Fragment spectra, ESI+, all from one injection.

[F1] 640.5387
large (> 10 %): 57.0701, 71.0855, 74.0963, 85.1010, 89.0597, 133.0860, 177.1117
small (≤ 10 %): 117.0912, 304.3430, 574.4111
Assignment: The ion is C34H74NO9+. Likely class: Organooxygen compounds. RT 7.5 min.
Peaks: m/z 117.0912 C6H13O2+; m/z 85.1010 C6H13+; m/z 71.0855 C5H11+; m/z 57.0701 C4H9+

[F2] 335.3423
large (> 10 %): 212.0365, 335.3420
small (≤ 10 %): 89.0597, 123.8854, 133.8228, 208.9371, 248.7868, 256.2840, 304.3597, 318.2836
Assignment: No annotation. RT 7.5 min.

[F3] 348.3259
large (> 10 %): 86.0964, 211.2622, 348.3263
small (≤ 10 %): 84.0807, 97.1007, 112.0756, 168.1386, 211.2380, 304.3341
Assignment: The ion is C23H42NO+. Likely class: Piperidines. RT 7.5 min.
Peaks: m/z 348.3263 precursor; m/z 168.1386 C10H18NO+; m/z 112.0756 C6H10NO+; m/z 97.1007 C7H13+; m/z 86.0964 C5H12N+; m/z 84.0807 C5H10N+

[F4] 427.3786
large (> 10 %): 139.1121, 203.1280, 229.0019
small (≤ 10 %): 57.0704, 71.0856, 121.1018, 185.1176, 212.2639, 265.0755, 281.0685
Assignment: Likely formula C26H50O4 ([M+H]+, ion C26H51O4+). Likely class: Fatty Acyls. RT 7.5 min.
Possible structures for C26H50O4 [M+H]+ (probability): Dioctyl sebacate, CCCCCCCCOC(=O)CCCCCCCCC(=O)OCCCCCCCC: 0.23; bis (2ethylhexyl) sebacate, CCCCC(CC)COC(=O)CCCCCCCCC(=O)OCC(CC)CCCC: 0.17; bis(2,2,4-trimethylpentyl) decanedioate, CC(C)CC(C)(C)COC(=O)CCCCCCCCC(=O)OCC(C)(C)CC(C)C: 0.06; bis(6-methylheptyl) decanedioate, CC(C)CCCCCOC(=O)CCCCCCCCC(=O)OCCCCCC(C)C: 0.05; bis(2-propylpentyl) decanedioate, CCCC(CCC)COC(=O)CCCCCCCCC(=O)OCC(CCC)CCC: 0.03; not listed: 0.46
Peaks: m/z 203.1280 C10H19O4+; m/z 185.1176 C10H17O3+; m/z 139.1121 C9H15O+; m/z 121.1018 C9H13+; m/z 71.0856 C5H11+; m/z 57.0704 C4H9+

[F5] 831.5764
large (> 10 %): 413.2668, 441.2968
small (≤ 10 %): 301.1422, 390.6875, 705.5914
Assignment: Unassigned. RT 7.5 min.

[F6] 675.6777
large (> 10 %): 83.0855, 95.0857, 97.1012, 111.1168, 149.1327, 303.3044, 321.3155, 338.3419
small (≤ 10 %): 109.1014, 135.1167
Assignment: The ion is C44H87N2O2+. Likely class: Fatty Acyls. RT 7.5 min.
Peaks: m/z 338.3419 C22H44NO+; m/z 321.3155 C22H41O+; m/z 303.3044 C22H39+; m/z 149.1327 C11H17+; m/z 135.1167 C10H15+; m/z 111.1168 C8H15+; m/z 109.1014 C8H13+; m/z 97.1012 C7H13+; m/z 95.0857 C7H11+; m/z 83.0855 C6H11+

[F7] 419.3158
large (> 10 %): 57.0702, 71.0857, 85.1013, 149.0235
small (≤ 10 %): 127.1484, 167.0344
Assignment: The ion is C26H43O4+. Likely class: Benzene and substituted derivatives. RT 7.6 min.
Peaks: m/z 167.0344 C8H7O4+; m/z 149.0235 C8H5O3+; m/z 127.1484 C9H19+; m/z 85.1013 C6H13+; m/z 71.0857 C5H11+; m/z 57.0702 C4H9+

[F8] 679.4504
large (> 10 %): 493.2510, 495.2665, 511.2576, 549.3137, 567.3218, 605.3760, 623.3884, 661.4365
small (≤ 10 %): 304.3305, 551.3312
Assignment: Unassigned. RT 7.6 min.

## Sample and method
Sample origin: Komagataella phaffii
MS platform: Q Exactive HF
Preparation in this study: Yeast lipid extract; 2D LC with HILIC (BEH Amide) void volume passed to RP (HSS T3) column; Q Exactive HF, data-dependent MS/MS, positive mode.
Material: yeast cells lipid extract
Method: 2D HILIC-RP LC-MS/MS, positive mode, Q Exactive HF, data-dependent
Data set: Komagataella phaffii lipids 2D RP HILIC
